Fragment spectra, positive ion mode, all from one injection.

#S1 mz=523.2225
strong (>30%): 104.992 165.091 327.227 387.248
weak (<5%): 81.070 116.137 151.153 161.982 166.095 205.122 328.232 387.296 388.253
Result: No confident match or formula. Elutes at 7.7 min.

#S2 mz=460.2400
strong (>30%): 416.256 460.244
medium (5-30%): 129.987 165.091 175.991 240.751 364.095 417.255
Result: No annotation. Elutes at 7.6 min.

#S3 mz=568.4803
strong (>30%): 57.070 [C4H9+] 71.086 [C5H11+] 85.101 [C6H13+] 89.060
medium (5-30%): 59.050 [C3H7O+] 87.044 [C4H7O2+] 87.081 [C5H11O+] 90.977 97.101 [C7H13+] 99.117 [C7H15+] 111.117 [C8H15+] 117.091 [C6H13O2+] 158.964 175.132 [C9H19O3+] 213.221 [C14H29O+] 226.952 301.273 [C18H37O3+]
weak (<5%): 69.070 [C5H9+]
Result: Ion C30H66NO8+, likely [M+NH4]+ of C30H62O8; structure open. Elutes at 8.0 min.

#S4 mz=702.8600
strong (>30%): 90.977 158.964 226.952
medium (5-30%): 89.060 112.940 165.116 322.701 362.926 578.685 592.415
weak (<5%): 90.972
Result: Unknown. Elutes at 7.7 min.

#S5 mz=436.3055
strong (>30%): 136.039 [C7H6NO2+] 418.295 [C25H40NO4+ (loss of H2O)]
medium (5-30%): 55.055 [C4H7+] 57.070 [C4H9+] 69.070 [C5H9+] 71.086 [C5H11+] 81.070 [C6H9+] 83.086 [C6H11+] 95.085 [C7H11+] 97.101 [C7H13+] 109.101 [C8H13+] 121.101 [C9H13+] 135.117 [C10H15+] 152.034 [C7H6NO3+] 154.050 [C7H8NO3+] 250.107 [C13H16NO4+] 400.285 [C25H38NO3+ (loss of 2 H2O)] 419.298
Result: Composition C25H42NO5+; not identified further. Elutes at 6.9 min.

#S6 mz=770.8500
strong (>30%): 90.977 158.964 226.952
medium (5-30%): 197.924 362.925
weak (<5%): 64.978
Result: Unassigned. Elutes at 7.9 min.

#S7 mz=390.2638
strong (>30%): 136.039 [C7H6NO2+] 149.023 [C8H5O3+] 390.264 [C23H36NO4+ (precursor)]
medium (5-30%): 57.070 [C4H9+] 69.070 [C5H9+] 71.086 [C5H11+] 83.086 [C6H11+] 90.976 95.085 [C7H11+] 97.101 [C7H13+] 152.034 [C7H6NO3+] 154.050 [C7H8NO3+] 185.889 249.923 253.878
weak (<5%): 69.907
Result: Composition C23H36NO4+; not identified further. Elutes at 7.5 min.

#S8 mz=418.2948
strong (>30%): 69.070 [C5H9+] 136.039 [C7H6NO2+] 154.050 [C7H8NO3+] 418.295 [C25H40NO4+ (precursor)]
medium (5-30%): 55.055 [C4H7+] 57.070 [C4H9+] 71.086 [C5H11+] 81.070 [C6H9+] 83.086 [C6H11+] 95.085 [C7H11+] 97.101 [C7H13+] 109.101 [C8H13+] 121.101 [C9H13+] 135.117 [C10H15+] 137.060 [C8H9O2+] 152.034 [C7H6NO3+] 165.091 [C10H13O2+] 250.107 [C13H16NO4+]
Result: Composition C25H40NO4+; not identified further. May be an in-source fragment of S5. Elutes at 6.9 min.

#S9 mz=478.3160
strong (>30%): 136.039 [C7H6NO2+] 154.050 [C7H8NO3+] 390.264 [C23H36NO4+ (loss of C4H8O2)] 418.295 [C25H40NO4+ (loss of C2H4O2)]
medium (5-30%): 57.070 [C4H9+] 69.070 [C5H9+] 71.086 [C5H11+] 81.070 [C6H9+] 83.086 [C6H11+] 89.060 95.085 [C7H11+] 97.101 [C7H13+] 121.101 [C9H13+] 152.034 [C7H6NO3+] 236.091 [C12H14NO4+] 250.107 [C13H16NO4+] 391.267 419.298
Result: Ion C27H44NO6+, likely [M+H]+ of C27H43NO6; structure open. Elutes at 7.6 min.

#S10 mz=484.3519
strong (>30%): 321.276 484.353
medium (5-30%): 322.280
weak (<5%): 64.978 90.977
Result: No annotation. Elutes at 6.9 min.

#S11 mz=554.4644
strong (>30%): 57.070 [C4H9+] 71.086 [C5H11+] 85.101 [C6H13+] 89.060
medium (5-30%): 73.065 [C4H9O+] 87.044 [C4H7O2+] 117.091 [C6H13O2+] 131.106 [C7H15O2+] 257.247 [C16H33O2+]
weak (<5%): 59.049 90.887 90.977 111.117 118.043 222.936 348.418 447.346 541.327
Result: Ion C29H64NO8+, likely [M+NH4]+ of C29H60O8; structure open. Elutes at 7.7 min.
Possible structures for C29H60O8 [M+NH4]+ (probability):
  CCCCCCCCCCCCOCC(C)OCC(C)OCC(C)OCCOCCOCCOCCO, p=24%
  CCCCCCCCCCCCCOCC(C)OCC(C)OCCOCCOCCOCCOCCO, p=8%
  CCCCCCCCCCCCCCOCC(C)OCCOCCOCCOCCOCCOCCO, p=6%
  CCCCCCCCCCCCCCCOCCOCCOCCOCCOCCOCCOCCO, p=6%
  CCCCCCCCCCCOCC(C)OCC(C)OCC(C)OCC(C)OCCOCCOCCO (in silico), p=4%
  not listed, p=52%

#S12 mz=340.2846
strong (>30%): 60.045 [C2H6NO+] 280.262 [C18H34NO+ (loss of C2H4O2)] 298.273 [C18H36NO2+ (loss of C2H2O)] 340.285 [C20H38NO3+ (precursor)]
medium (5-30%): 69.070 [C5H9+] 81.070 [C6H9+] 83.086 [C6H11+] 95.085 [C7H11+] 97.101 [C7H13+] 263.236 [C18H31O+ (loss of C2H7NO2)] 322.275 [C20H36NO2+ (loss of H2O)]
weak (<5%): 55.055 [C4H7+] 90.977 100.113 [C6H14N+] 109.101 [C8H13+] 114.128 [C7H16N+] 161.131 299.276
Result: Ion C20H38NO3+, likely [M+H]+ of C20H37NO3; structure open. Elutes at 7.1 min.

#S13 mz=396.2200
strong (>30%): 337.182 [C19H29O3S+ (loss of C2H5NO)] 355.193 [C19H31O4S+ (loss of C2H3N)]
medium (5-30%): 333.150 [C19H25O3S+ (loss of C2H9NO)] 335.167 [C19H27O3S+ (loss of C2H7NO)] 338.185 353.178 [C19H29O4S+ (loss of C2H5N)] 356.197 378.209 [C21H32NO3S+ (loss of H2O)]
weak (<5%): 336.168
Result: Formula only (level 4): ion C21H34NO4S+; adduct uncertain. Elutes at 6.8 min.

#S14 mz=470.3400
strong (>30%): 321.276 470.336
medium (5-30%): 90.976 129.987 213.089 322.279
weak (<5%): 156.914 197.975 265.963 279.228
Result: Unassigned. Elutes at 7.2 min.

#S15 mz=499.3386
strong (>30%): 499.338 [C29H48NaO5+ (precursor)]
medium (5-30%): 335.257 481.328 [C29H46NaO4+ (loss of H2O)]
weak (<5%): 59.050 [C3H7O+] 118.080 131.070 [C6H11O3+] 187.073 [C10H12NaO2+] 234.134 310.300 336.260 482.333
Result: Ion C29H48NaO5+, likely [M+Na]+ of C29H48O5; structure open. Elutes at 6.8 min.
Possible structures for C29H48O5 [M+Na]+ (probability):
  CC1=C(C)C(=O)C(CCC(C)(O)CCCC(C)CCCC(C)CCCC(C)C(=O)O)=C(C)C1=O, p=21%
  Cc1c(C)c2c(c(C)c1O)CCC(C)(CCCC(C)CCCC(C)(O)CCCC(C)C(=O)O)O2 (in silico), p=9%
  not listed, p=70%

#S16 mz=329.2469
strong (>30%): 93.070 [C7H9+] 133.101 [C10H13+] 329.248 [C22H33O2+ (precursor)]
medium (5-30%): 67.055 [C5H7+] 81.070 [C6H9+] 90.977 91.054 [C7H7+] 95.086 [C7H11+] 105.070 [C8H9+] 107.086 [C8H11+] 109.101 [C8H13+] 119.086 [C9H11+] 121.101 [C9H13+] 131.086 [C10H11+] 135.117 [C10H15+] 145.101 [C11H13+] 147.117 [C11H15+] 175.148 [C13H19+]
Result: Composition C22H33O2+; not identified further. Class: Fatty Acyls. Elutes at 7.6 min.

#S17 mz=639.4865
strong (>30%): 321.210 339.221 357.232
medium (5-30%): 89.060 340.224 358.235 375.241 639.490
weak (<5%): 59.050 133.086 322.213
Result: Unknown. Elutes at 6.9 min.

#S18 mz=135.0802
strong (>30%): 91.001 95.049 [C6H7O+ (loss of C3H4)] 107.049 [C7H7O+ (loss of C2H4)]
medium (5-30%): 71.029 80.050 91.054 [C7H7+ (loss of C2H4O)] 94.040 94.065 95.060 96.068 100.006 107.060 107.085 [C8H11+ (loss of CO)] 108.044 108.080 109.076 121.957
weak (<5%): 108.055
Result: Composition C9H11O+; not identified further. Elutes at 7.3 min.

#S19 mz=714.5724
strong (>30%): 57.070 [C4H9+] 71.086 [C5H11+] 85.101 [C6H13+] 89.060 117.091 [C6H13O2+]
medium (5-30%): 59.050 [C3H7O+] 73.065 [C4H9O+] 87.044 [C4H7O2+] 87.080 [C5H11O+] 90.977 97.101 [C7H13+] 111.116 [C8H15+] 133.086 169.196 [C12H25+] 175.134 [C9H19O3+] 226.953 257.248 [C16H33O2+] 301.273 [C18H37O3+]
Result: Ion C37H80NO11+, likely [M+NH4]+ of C37H76O11; structure open. Class: Organooxygen compounds. Elutes at 8.1 min.

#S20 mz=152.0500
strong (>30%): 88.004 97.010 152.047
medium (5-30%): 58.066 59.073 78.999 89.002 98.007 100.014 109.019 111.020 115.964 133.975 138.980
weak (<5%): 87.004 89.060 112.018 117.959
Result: Unknown. Elutes at 8.1 min.

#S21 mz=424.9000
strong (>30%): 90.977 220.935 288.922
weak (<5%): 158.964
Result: No annotation. Elutes at 6.8 min.

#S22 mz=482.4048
strong (>30%): 89.060 133.086 283.175 [C12H27O7+]
medium (5-30%): 57.070 [C4H9+] 64.978 71.086 [C5H11+] 90.977 177.112 319.261
weak (<5%): 80.948 85.101 158.964 239.151
Result: Ion C25H56NO7+, likely [M+NH4]+ of C25H52O7; structure open. Elutes at 7.2 min.
Possible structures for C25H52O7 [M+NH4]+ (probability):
  CCCCCCCCCCCCCOCCOCCOCCOCCOCCOCCO, p=28%
  CCCCCCCCCCCC(C)OCCOCCOCCOCCOCCOCCO (in silico), p=6%
  not listed, p=66%

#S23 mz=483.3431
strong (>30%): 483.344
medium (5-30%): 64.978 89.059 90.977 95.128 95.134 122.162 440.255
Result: No confident match or formula. Elutes at 7.6 min.

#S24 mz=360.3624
strong (>30%): 91.054 [C7H7+] 136.112 [C9H14N+] 360.362 [C25H46N+ (precursor)]
medium (5-30%): 57.071 [C4H9+] 58.066 [C3H8N+] 71.086 [C5H11+] 90.977 119.085 [C9H11+] 163.075 205.989 245.286 268.299 [C18H38N+ (loss of C7H8)] 312.185 336.012
weak (<5%): 53.049 87.046
Result: Composition C25H46N+; not identified further. Elutes at 6.9 min.

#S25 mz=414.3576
strong (>30%): 86.097 [C5H12N+] 132.102 [C6H14NO2+]
medium (5-30%): 90.977 396.349 [C24H46NO3+ (loss of H2O)]
weak (<5%): 64.978 80.948 83.086 158.964 220.935 350.339
Result: Composition C24H48NO4+; not identified further. Elutes at 6.9 min.

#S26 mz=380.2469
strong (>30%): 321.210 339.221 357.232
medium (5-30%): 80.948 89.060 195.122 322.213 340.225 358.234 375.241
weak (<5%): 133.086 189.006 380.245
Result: Unknown. Elutes at 6.8 min.

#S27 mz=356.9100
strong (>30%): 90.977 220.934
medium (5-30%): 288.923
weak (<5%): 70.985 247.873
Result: No confident match or formula. Elutes at 7.7 min.

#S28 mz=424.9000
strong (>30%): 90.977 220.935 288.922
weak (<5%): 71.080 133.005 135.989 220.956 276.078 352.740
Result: Unassigned. Elutes at 7.3 min.

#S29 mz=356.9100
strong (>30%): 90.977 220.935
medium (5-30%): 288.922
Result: Unknown. Elutes at 7.1 min.

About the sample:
Source: Homo sapiens
Instrument: Q Exactive
Study design: Human stool samples from people with inflammatory bowel disease were analysed by untargeted LC-MS/MS in positive mode. The set includes solvent blanks, washes, standard mixes and a QC.
Preparation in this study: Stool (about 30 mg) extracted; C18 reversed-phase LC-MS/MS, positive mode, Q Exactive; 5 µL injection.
Clinical group: inflammatory bowel disease
Material: feces
Method: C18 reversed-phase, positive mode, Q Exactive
Project: SEED - Hyperbaric
Repository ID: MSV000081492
